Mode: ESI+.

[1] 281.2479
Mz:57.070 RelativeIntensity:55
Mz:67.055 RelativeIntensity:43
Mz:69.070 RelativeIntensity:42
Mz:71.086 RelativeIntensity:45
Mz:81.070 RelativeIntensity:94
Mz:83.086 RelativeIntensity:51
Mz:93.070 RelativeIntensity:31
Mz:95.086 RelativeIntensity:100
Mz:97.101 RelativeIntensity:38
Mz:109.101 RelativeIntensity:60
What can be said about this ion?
Composition C18H33O2+; not identified further. Observed at 435 s.
Peak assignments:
- m/z 57.070 C4H9+
- m/z 67.055 C5H7+
- m/z 69.070 C5H9+
- m/z 71.086 C5H11+
- m/z 81.070 C6H9+
- m/z 83.086 C6H11+
- m/z 93.070 C7H9+
- m/z 95.086 C7H11+
- m/z 97.101 C7H13+
- m/z 109.101 C8H13+

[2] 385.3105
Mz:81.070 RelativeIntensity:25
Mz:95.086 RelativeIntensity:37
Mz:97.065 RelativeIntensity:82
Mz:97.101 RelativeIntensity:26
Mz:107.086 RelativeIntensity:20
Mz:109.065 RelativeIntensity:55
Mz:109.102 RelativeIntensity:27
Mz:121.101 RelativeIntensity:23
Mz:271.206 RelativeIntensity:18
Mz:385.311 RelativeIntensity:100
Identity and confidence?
Ion C26H41O2+, likely [M+H]+ of C26H40O2; structure open. Observed at 439 s.
Peak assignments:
- m/z 81.070 C6H9+
- m/z 95.086 C7H11+
- m/z 97.065 C6H9O+
- m/z 97.101 C7H13+
- m/z 107.086 C8H11+
- m/z 109.065 C7H9O+
- m/z 109.102 C8H13+
- m/z 271.206 C19H27O+
- m/z 385.311 C26H41O2+ (precursor)
Ranked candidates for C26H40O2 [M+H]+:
- CC(C=CC(C)(C)O)C1CCC2C3CCC4=CC(=O)CCC4(C)C3CCC12C: 0.10
- none of these: 0.90

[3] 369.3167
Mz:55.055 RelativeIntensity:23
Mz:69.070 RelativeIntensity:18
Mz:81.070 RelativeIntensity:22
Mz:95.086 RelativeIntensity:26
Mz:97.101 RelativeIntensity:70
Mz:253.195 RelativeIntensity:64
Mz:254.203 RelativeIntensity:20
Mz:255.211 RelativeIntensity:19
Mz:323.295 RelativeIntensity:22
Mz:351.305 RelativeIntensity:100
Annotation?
Composition C26H41O+; not identified further. Class: Steroids and steroid derivatives. Observed at 440 s.
Peak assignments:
- m/z 55.055 C4H7+
- m/z 69.070 C5H9+
- m/z 81.070 C6H9+
- m/z 95.086 C7H11+
- m/z 97.101 C7H13+
- m/z 253.195 C19H25+
- m/z 254.203 C19H26+•
- m/z 255.211 C19H27+
- m/z 351.305 C26H39+

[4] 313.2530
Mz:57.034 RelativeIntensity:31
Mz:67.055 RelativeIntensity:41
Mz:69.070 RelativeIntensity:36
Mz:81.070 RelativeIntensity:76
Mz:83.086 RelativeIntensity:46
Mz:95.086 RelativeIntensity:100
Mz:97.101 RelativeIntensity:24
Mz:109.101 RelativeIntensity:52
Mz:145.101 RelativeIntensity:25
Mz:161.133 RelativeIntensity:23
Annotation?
Not annotated. Observed at 440 s.

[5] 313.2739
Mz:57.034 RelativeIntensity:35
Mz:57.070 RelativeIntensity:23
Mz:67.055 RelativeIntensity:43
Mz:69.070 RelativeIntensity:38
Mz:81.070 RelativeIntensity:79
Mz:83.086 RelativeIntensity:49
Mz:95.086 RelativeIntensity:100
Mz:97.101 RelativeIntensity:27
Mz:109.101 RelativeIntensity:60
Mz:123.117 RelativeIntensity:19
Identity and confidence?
Composition C19H37O3+; not identified further. Observed at 441 s.
Peak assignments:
- m/z 57.034 C3H5O+
- m/z 57.070 C4H9+
- m/z 67.055 C5H7+
- m/z 69.070 C5H9+
- m/z 81.070 C6H9+
- m/z 83.086 C6H11+
- m/z 95.086 C7H11+
- m/z 97.101 C7H13+
- m/z 109.101 C8H13+
- m/z 123.117 C9H15+

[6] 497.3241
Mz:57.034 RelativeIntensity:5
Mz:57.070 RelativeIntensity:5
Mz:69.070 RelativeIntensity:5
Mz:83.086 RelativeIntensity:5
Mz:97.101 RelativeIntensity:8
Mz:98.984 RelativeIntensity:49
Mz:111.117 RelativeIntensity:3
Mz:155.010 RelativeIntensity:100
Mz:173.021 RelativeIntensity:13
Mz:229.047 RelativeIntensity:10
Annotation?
[M+H]+ of LPG O-18:1, C24H49O8P. Observed at 441 s.
Peak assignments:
- m/z 57.034 C3H5O+
- m/z 57.070 C4H9+
- m/z 69.070 C5H9+
- m/z 83.086 C6H11+
- m/z 97.101 C7H13+
- m/z 98.984 H4O4P+
- m/z 155.010 C3H8O5P+
- m/z 173.021 C3H10O6P+
- m/z 229.047 C6H14O7P+

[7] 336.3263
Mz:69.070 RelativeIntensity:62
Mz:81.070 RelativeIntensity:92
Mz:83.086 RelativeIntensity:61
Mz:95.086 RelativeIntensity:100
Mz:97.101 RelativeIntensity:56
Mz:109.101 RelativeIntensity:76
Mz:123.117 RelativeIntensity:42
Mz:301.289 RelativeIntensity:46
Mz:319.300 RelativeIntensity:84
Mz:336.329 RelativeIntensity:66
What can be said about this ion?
Unknown. Observed at 442 s.

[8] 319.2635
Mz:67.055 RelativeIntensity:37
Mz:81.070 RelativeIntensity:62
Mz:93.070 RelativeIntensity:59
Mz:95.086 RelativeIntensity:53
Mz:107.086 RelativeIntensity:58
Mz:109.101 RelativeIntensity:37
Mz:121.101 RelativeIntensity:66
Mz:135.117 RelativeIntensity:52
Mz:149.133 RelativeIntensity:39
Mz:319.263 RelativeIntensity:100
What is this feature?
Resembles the [M+H-H2O]+ spectrum of FA 18:3;O (m/z 277.2162); the precursor differs by +C3H6. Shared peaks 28, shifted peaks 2. Ion formula C21H35O2+. Reads as C3H6 more (longer chain). The formula is firmer than the structure. Observed at 444 s.
Peak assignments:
- m/z 67.055 C5H7+
- m/z 81.070 C6H9+
- m/z 93.070 C7H9+
- m/z 95.086 C7H11+
- m/z 107.086 C8H11+
- m/z 109.101 C8H13+
- m/z 149.133 C11H17+
- m/z 319.263 C21H35O2+ (precursor)

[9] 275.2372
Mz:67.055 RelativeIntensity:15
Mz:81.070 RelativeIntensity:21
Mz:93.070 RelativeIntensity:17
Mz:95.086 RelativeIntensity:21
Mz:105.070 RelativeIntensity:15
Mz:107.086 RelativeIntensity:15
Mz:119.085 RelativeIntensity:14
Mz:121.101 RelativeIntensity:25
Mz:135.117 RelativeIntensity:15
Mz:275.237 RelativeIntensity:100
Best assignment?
Composition C19H31O+; not identified further. Observed at 446 s.
Peak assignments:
- m/z 67.055 C5H7+
- m/z 81.070 C6H9+
- m/z 93.070 C7H9+
- m/z 95.086 C7H11+
- m/z 105.070 C8H9+
- m/z 107.086 C8H11+
- m/z 119.085 C9H11+
- m/z 275.237 C19H31O+ (precursor)

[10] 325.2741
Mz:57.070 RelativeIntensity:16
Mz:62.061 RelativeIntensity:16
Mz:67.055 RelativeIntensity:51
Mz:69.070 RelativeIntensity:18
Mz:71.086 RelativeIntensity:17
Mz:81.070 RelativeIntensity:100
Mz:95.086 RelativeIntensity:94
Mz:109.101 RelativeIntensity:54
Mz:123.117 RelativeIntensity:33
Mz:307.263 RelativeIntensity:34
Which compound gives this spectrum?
Composition C20H37O3+; not identified further. Observed at 449 s.
Peak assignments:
- m/z 57.070 C4H9+
- m/z 67.055 C5H7+
- m/z 69.070 C5H9+
- m/z 71.086 C5H11+
- m/z 81.070 C6H9+
- m/z 95.086 C7H11+
- m/z 109.101 C8H13+
- m/z 123.117 C9H15+
- m/z 307.263 C20H35O2+

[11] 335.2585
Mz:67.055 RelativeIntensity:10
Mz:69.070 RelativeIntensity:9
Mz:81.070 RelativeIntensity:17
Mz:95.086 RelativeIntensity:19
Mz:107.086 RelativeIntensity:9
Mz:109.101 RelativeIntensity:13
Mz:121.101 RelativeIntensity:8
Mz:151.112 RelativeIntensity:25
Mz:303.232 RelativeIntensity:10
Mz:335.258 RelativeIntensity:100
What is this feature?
Composition C21H35O3+; not identified further. Observed at 450 s.
Peak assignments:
- m/z 67.055 C5H7+
- m/z 69.070 C5H9+
- m/z 81.070 C6H9+
- m/z 95.086 C7H11+
- m/z 107.086 C8H11+
- m/z 109.101 C8H13+
- m/z 151.112 C10H15O+
- m/z 303.232 C20H31O2+
- m/z 335.258 C21H35O3+ (precursor)

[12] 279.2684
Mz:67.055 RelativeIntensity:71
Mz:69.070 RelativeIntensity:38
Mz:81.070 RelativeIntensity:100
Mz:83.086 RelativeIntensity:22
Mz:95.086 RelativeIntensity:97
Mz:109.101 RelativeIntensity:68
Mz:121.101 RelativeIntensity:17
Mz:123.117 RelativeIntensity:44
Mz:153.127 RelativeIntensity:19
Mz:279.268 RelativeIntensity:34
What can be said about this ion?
Composition C19H35O+; not identified further. Observed at 451 s.
Peak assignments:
- m/z 67.055 C5H7+
- m/z 69.070 C5H9+
- m/z 81.070 C6H9+
- m/z 83.086 C6H11+
- m/z 95.086 C7H11+
- m/z 109.101 C8H13+
- m/z 123.117 C9H15+
- m/z 153.127 C10H17O+
- m/z 279.268 C19H35O+ (precursor)

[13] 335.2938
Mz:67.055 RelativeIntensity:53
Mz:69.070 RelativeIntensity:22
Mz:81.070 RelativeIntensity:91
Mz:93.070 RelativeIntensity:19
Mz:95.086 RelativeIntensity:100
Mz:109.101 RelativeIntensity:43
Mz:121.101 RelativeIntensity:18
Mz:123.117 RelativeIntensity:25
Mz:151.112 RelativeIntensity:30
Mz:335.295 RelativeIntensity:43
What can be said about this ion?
Composition C22H39O2+; not identified further. Observed at 452 s.
Peak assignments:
- m/z 67.055 C5H7+
- m/z 69.070 C5H9+
- m/z 81.070 C6H9+
- m/z 93.070 C7H9+
- m/z 95.086 C7H11+
- m/z 109.101 C8H13+
- m/z 123.117 C9H15+
- m/z 151.112 C10H15O+
- m/z 335.295 C22H39O2+ (precursor)

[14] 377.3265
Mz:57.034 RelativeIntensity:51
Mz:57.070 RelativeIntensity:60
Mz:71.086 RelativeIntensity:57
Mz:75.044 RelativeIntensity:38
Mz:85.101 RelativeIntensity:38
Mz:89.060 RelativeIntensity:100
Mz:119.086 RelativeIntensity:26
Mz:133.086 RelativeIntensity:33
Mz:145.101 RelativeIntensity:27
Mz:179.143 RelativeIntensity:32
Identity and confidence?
Ion C21H45O5+, likely [M+H]+ of C21H44O5; structure open. Observed at 455 s.
Peak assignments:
- m/z 57.034 C3H5O+
- m/z 57.070 C4H9+
- m/z 71.086 C5H11+
- m/z 75.044 C3H7O2+
- m/z 85.101 C6H13+
- m/z 119.086 C9H11+
- m/z 179.143 C12H19O+
Ranked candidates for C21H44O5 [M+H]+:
- 3-(2-methoxy-3-tetradecoxypropoxy)propane-1,2-diol, CCCCCCCCCCCCCCOCC(COCC(O)CO)OC: 0.08
- CCCCCCCCCCCCCCCOCC(O)COCC(O)CO (in silico): 0.07
- 3-(1-methoxy-3-tetradecoxypropan-2-yl)oxypropane-1,2-diol, CCCCCCCCCCCCCCOCC(COC)OCC(O)CO: 0.04
- CC(C)CCCC(C)CCCC(C)CCOCC(O)COCC(O)CO (in silico): 0.03
- none of these: 0.78

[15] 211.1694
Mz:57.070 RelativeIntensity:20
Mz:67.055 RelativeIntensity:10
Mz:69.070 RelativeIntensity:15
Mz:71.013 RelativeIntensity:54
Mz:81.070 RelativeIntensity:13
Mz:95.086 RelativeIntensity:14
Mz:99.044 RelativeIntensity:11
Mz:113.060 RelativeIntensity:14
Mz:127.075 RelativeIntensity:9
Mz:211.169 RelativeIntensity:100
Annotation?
Composition C13H23O2+; not identified further. Observed at 456 s.
Peak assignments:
- m/z 57.070 C4H9+
- m/z 67.055 C5H7+
- m/z 69.070 C5H9+
- m/z 71.013 C3H3O2+
- m/z 81.070 C6H9+
- m/z 95.086 C7H11+
- m/z 99.044 C5H7O2+
- m/z 113.060 C6H9O2+
- m/z 127.075 C7H11O2+
- m/z 211.169 C13H23O2+ (precursor)

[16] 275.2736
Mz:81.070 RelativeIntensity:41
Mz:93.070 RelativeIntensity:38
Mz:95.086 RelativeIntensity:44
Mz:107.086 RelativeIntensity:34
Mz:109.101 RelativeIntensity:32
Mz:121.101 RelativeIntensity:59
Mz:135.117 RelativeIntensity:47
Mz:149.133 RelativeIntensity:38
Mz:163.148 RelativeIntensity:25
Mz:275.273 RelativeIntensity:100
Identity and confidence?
Composition C20H35+; not identified further. Observed at 457 s.
Peak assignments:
- m/z 81.070 C6H9+
- m/z 93.070 C7H9+
- m/z 95.086 C7H11+
- m/z 107.086 C8H11+
- m/z 109.101 C8H13+
- m/z 149.133 C11H17+
- m/z 163.148 C12H19+
- m/z 275.273 C20H35+ (precursor)

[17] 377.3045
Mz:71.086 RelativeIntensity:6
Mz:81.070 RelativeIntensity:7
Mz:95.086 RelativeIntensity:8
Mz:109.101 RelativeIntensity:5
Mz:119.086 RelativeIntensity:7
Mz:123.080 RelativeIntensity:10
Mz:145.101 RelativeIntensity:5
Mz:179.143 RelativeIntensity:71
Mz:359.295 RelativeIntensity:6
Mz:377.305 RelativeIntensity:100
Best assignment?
Ion formula probably C24H41O3+. Observed at 458 s.
Peak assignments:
- m/z 71.086 C5H11+
- m/z 81.070 C6H9+
- m/z 95.086 C7H11+
- m/z 109.101 C8H13+
- m/z 119.086 C9H11+
- m/z 123.080 C8H11O+
- m/z 179.143 C12H19O+
- m/z 359.295 C24H39O2+
- m/z 377.305 C24H41O3+ (precursor)
Ranked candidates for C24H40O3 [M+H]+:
- CCCCCc1oc(C=CCCCCCCCCCCC(=O)O)c(C)c1C (in silico): 0.20
- none of these: 0.80

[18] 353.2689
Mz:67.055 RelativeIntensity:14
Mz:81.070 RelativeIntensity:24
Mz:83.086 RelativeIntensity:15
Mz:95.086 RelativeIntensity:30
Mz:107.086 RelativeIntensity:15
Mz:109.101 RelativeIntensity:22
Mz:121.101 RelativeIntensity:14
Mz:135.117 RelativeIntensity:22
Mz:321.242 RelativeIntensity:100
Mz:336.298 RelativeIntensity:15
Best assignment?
Composition C21H37O4+; not identified further. Observed at 458 s.
Peak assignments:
- m/z 67.055 C5H7+
- m/z 81.070 C6H9+
- m/z 83.086 C6H11+
- m/z 95.086 C7H11+
- m/z 107.086 C8H11+
- m/z 109.101 C8H13+
- m/z 321.242 C20H33O3+

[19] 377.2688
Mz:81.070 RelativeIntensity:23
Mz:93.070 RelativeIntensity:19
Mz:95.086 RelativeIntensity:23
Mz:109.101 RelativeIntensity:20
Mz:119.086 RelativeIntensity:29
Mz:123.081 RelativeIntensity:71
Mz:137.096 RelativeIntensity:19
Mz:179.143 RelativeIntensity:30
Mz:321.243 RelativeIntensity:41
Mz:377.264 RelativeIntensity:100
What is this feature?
Composition C23H37O4+; not identified further. Another ion of the same compound would help confirm this. Observed at 461 s.
Peak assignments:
- m/z 81.070 C6H9+
- m/z 93.070 C7H9+
- m/z 95.086 C7H11+
- m/z 109.101 C8H13+
- m/z 119.086 C9H11+
- m/z 123.081 C8H11O+
- m/z 137.096 C9H13O+
- m/z 179.143 C12H19O+
- m/z 321.243 C20H33O3+
- m/z 377.264 C23H37O4+ (precursor)

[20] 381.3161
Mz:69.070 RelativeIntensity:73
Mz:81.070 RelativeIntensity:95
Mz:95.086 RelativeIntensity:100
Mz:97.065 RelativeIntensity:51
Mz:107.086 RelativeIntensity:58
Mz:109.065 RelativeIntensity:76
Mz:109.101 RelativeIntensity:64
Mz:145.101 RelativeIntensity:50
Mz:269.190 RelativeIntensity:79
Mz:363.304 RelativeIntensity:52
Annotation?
Composition C27H41O+; not identified further. Observed at 462 s.
Peak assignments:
- m/z 69.070 C5H9+
- m/z 81.070 C6H9+
- m/z 95.086 C7H11+
- m/z 97.065 C6H9O+
- m/z 107.086 C8H11+
- m/z 109.065 C7H9O+
- m/z 109.101 C8H13+
- m/z 269.190 C19H25O+
- m/z 363.304 C27H39+

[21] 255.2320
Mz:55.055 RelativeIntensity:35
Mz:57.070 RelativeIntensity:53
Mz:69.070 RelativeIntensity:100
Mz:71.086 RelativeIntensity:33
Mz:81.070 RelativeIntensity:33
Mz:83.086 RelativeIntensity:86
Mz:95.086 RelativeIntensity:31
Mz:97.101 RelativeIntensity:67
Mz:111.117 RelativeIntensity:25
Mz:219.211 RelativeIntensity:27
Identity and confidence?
Composition C16H31O2+; not identified further. Observed at 464 s.
Peak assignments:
- m/z 55.055 C4H7+
- m/z 57.070 C4H9+
- m/z 69.070 C5H9+
- m/z 71.086 C5H11+
- m/z 81.070 C6H9+
- m/z 83.086 C6H11+
- m/z 95.086 C7H11+
- m/z 97.101 C7H13+
- m/z 111.117 C8H15+
- m/z 219.211 C16H27+

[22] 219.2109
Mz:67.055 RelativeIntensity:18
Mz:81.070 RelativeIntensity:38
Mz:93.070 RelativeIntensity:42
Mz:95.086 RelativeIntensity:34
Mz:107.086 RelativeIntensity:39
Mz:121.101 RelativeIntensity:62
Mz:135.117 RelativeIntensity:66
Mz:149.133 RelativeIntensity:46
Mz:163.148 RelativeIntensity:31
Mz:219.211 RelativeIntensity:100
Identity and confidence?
Composition C16H27+; not identified further. Observed at 465 s.
Peak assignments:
- m/z 67.055 C5H7+
- m/z 81.070 C6H9+
- m/z 93.070 C7H9+
- m/z 95.086 C7H11+
- m/z 107.086 C8H11+
- m/z 149.133 C11H17+
- m/z 163.148 C12H19+
- m/z 219.211 C16H27+ (precursor)

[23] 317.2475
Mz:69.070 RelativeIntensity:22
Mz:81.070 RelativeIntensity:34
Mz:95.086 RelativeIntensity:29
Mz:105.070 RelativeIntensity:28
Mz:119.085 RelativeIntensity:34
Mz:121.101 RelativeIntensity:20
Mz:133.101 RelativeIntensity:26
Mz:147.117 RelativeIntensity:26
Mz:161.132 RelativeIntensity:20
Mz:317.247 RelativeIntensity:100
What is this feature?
Composition C21H33O2+; not identified further. Observed at 466 s.
Peak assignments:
- m/z 69.070 C5H9+
- m/z 81.070 C6H9+
- m/z 95.086 C7H11+
- m/z 105.070 C8H9+
- m/z 119.085 C9H11+
- m/z 161.132 C12H17+
- m/z 317.247 C21H33O2+ (precursor)

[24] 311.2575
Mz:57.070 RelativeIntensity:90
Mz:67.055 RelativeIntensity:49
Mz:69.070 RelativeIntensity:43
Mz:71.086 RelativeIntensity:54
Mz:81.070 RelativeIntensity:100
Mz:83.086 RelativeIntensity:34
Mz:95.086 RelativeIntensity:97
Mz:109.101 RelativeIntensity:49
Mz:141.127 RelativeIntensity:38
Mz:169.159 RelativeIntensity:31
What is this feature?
Composition C19H35O3+; not identified further. Observed at 468 s.
Peak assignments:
- m/z 57.070 C4H9+
- m/z 67.055 C5H7+
- m/z 69.070 C5H9+
- m/z 71.086 C5H11+
- m/z 81.070 C6H9+
- m/z 83.086 C6H11+
- m/z 95.086 C7H11+
- m/z 109.101 C8H13+
- m/z 141.127 C9H17O+
- m/z 169.159 C11H21O+

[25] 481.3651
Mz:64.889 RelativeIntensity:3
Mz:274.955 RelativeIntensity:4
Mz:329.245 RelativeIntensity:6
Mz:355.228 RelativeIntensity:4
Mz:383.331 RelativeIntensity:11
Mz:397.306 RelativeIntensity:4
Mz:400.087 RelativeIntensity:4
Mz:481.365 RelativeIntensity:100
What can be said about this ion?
Unassigned. Observed at 469 s.

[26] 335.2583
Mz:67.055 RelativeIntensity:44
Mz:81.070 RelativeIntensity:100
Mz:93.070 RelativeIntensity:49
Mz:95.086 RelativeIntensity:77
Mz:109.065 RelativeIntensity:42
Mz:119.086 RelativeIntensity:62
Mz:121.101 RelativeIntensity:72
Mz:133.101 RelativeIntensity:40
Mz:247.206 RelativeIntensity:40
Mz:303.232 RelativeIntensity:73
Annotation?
Composition C21H35O3+; not identified further. Observed at 473 s.
Peak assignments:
- m/z 67.055 C5H7+
- m/z 81.070 C6H9+
- m/z 93.070 C7H9+
- m/z 95.086 C7H11+
- m/z 109.065 C7H9O+
- m/z 119.086 C9H11+
- m/z 247.206 C17H27O+
- m/z 303.232 C20H31O2+

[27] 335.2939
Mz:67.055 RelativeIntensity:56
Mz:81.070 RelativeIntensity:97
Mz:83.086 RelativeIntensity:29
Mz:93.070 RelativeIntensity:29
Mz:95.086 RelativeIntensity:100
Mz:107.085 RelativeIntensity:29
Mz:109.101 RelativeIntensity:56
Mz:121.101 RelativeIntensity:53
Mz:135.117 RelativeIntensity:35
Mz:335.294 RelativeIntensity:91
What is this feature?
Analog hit: FA 18:2;O | [M+H-H2O]+ | delta +56.0626 | +C4H8. (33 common, 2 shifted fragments) That gives C22H39O2+. Suggests C4H8 more (longer chain). The link is tentative. Observed at 475 s.
Peak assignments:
- m/z 67.055 C5H7+
- m/z 81.070 C6H9+
- m/z 83.086 C6H11+
- m/z 93.070 C7H9+
- m/z 95.086 C7H11+
- m/z 107.085 C8H11+
- m/z 109.101 C8H13+
- m/z 335.294 C22H39O2+ (precursor)

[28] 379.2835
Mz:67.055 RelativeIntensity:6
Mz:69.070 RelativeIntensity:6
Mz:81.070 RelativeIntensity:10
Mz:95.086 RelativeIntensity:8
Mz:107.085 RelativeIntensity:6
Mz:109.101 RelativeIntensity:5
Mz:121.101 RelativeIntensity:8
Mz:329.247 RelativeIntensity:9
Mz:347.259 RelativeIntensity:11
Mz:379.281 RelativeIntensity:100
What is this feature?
No confident match or formula. Observed at 476 s.

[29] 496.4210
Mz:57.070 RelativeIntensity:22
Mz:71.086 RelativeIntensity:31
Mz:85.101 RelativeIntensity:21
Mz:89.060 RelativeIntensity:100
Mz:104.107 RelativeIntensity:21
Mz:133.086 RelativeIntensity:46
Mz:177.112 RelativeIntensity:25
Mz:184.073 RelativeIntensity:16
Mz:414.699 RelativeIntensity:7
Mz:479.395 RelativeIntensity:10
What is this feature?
Composition C26H58NO7+; not identified further. Observed at 477 s.
Peak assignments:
- m/z 57.070 C4H9+
- m/z 71.086 C5H11+
- m/z 85.101 C6H13+
- m/z 479.395 C26H55O7+

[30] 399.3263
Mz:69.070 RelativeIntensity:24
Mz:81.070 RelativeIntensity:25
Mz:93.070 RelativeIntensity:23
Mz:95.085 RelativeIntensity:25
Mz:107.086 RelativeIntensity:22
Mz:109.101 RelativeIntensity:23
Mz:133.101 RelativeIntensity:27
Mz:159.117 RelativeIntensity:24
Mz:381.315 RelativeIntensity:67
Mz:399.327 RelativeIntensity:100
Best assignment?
Composition C27H43O2+; not identified further. Observed at 482 s.
Peak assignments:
- m/z 69.070 C5H9+
- m/z 81.070 C6H9+
- m/z 93.070 C7H9+
- m/z 95.085 C7H11+
- m/z 107.086 C8H11+
- m/z 109.101 C8H13+
- m/z 381.315 C27H41O+
- m/z 399.327 C27H43O2+ (precursor)

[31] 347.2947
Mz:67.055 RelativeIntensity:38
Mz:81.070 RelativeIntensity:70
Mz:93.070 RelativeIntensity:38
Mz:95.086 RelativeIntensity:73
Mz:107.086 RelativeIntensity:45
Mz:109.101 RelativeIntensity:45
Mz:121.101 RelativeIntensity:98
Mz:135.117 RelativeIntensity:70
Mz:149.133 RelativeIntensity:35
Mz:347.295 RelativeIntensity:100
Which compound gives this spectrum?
Composition C23H39O2+; not identified further. Observed at 483 s.
Peak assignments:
- m/z 67.055 C5H7+
- m/z 81.070 C6H9+
- m/z 93.070 C7H9+
- m/z 95.086 C7H11+
- m/z 107.086 C8H11+
- m/z 109.101 C8H13+
- m/z 149.133 C11H17+
- m/z 347.295 C23H39O2+ (precursor)

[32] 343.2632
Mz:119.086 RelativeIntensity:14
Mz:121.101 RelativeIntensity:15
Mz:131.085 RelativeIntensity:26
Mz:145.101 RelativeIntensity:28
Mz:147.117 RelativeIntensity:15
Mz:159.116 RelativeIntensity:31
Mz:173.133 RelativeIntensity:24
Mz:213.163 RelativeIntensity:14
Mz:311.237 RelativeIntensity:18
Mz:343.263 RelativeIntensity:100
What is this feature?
Composition C23H35O2+; not identified further. Observed at 484 s.
Peak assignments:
- m/z 119.086 C9H11+
- m/z 173.133 C13H17+
- m/z 213.163 C16H21+
- m/z 311.237 C22H31O+
- m/z 343.263 C23H35O2+ (precursor)

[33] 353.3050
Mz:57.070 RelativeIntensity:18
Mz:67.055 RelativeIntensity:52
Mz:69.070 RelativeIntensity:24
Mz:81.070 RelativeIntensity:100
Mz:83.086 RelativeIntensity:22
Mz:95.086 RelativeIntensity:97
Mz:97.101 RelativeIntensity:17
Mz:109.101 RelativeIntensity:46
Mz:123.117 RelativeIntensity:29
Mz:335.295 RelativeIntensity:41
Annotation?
Composition C22H41O3+; not identified further. Observed at 484 s.
Peak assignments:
- m/z 57.070 C4H9+
- m/z 67.055 C5H7+
- m/z 69.070 C5H9+
- m/z 81.070 C6H9+
- m/z 83.086 C6H11+
- m/z 95.086 C7H11+
- m/z 97.101 C7H13+
- m/z 109.101 C8H13+
- m/z 123.117 C9H15+
- m/z 335.295 C22H39O2+

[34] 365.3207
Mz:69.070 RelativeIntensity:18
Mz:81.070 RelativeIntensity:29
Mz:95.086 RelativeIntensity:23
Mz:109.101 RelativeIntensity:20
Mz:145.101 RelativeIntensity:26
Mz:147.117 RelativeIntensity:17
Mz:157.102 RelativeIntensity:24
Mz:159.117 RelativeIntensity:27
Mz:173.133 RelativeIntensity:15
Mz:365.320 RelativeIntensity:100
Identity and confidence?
Composition C27H41+; not identified further. Observed at 486 s.
Peak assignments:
- m/z 69.070 C5H9+
- m/z 81.070 C6H9+
- m/z 95.086 C7H11+
- m/z 109.101 C8H13+
- m/z 157.102 C12H13+
- m/z 173.133 C13H17+
- m/z 365.320 C27H41+ (precursor)

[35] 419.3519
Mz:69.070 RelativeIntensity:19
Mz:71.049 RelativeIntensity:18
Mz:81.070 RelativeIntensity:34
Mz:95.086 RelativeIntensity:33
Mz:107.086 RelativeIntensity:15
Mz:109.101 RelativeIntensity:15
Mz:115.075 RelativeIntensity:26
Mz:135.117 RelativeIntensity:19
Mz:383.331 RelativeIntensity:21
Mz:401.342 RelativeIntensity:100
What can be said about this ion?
Ion C27H47O3+, likely [M+H]+ of C27H46O3; structure open. Observed at 489 s.
Peak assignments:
- m/z 69.070 C5H9+
- m/z 71.049 C4H7O+
- m/z 81.070 C6H9+
- m/z 95.086 C7H11+
- m/z 107.086 C8H11+
- m/z 109.101 C8H13+
- m/z 115.075 C6H11O2+
- m/z 383.331 C27H43O+
- m/z 401.342 C27H45O2+

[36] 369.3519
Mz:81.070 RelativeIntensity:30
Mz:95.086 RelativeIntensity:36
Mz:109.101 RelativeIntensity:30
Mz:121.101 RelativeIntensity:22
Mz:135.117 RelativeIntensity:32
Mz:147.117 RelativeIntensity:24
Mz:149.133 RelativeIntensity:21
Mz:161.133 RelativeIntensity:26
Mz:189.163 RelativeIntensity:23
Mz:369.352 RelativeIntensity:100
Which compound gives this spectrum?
Composition C27H45+; not identified further. Observed at 490 s.
Peak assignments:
- m/z 81.070 C6H9+
- m/z 95.086 C7H11+
- m/z 109.101 C8H13+
- m/z 149.133 C11H17+
- m/z 161.133 C12H17+
- m/z 189.163 C14H21+
- m/z 369.352 C27H45+ (precursor)

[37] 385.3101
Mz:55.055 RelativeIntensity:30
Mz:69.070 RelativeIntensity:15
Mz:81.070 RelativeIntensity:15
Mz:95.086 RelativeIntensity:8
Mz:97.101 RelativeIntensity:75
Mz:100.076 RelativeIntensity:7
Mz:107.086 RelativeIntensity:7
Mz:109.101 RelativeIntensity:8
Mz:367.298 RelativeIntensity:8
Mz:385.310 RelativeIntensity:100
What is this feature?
Composition C26H41O2+; not identified further. Observed at 492 s.
Peak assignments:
- m/z 55.055 C4H7+
- m/z 69.070 C5H9+
- m/z 81.070 C6H9+
- m/z 95.086 C7H11+
- m/z 97.101 C7H13+
- m/z 107.086 C8H11+
- m/z 109.101 C8H13+
- m/z 385.310 C26H41O2+ (precursor)

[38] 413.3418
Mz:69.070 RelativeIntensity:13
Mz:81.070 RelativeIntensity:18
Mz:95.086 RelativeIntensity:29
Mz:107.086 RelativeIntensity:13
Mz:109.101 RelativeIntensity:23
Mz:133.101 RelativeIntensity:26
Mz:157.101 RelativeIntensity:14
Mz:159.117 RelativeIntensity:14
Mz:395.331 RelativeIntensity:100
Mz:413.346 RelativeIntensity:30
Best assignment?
Composition C28H45O2+; not identified further. Observed at 492 s.
Peak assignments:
- m/z 69.070 C5H9+
- m/z 81.070 C6H9+
- m/z 95.086 C7H11+
- m/z 107.086 C8H11+
- m/z 109.101 C8H13+
- m/z 157.101 C12H13+
- m/z 395.331 C28H43O+
- m/z 413.346 C28H45O2+ (precursor)
Ranked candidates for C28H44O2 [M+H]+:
- 1alpha-hydroxyvitamin D2, C=C1C(=CC=C2CCCC3(C)C2CCC3C(C)C=CC(C)C(C)C)CC(O)CC1O: 0.06
- 3beta-hydroxyergosta-8,24(28)-dien-7-one, C=C(CCC(C)C1CCC2C3=C(CCC21C)C1(C)CCC(O)CC1CC3=O)C(C)C: 0.05
- none of these: 0.89

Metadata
Source given for the study: environmental samples
MS platform: Q Exactive
Sample metadata: method: C18 reversed-phase, positive mode, Q Exactive DDA
Title: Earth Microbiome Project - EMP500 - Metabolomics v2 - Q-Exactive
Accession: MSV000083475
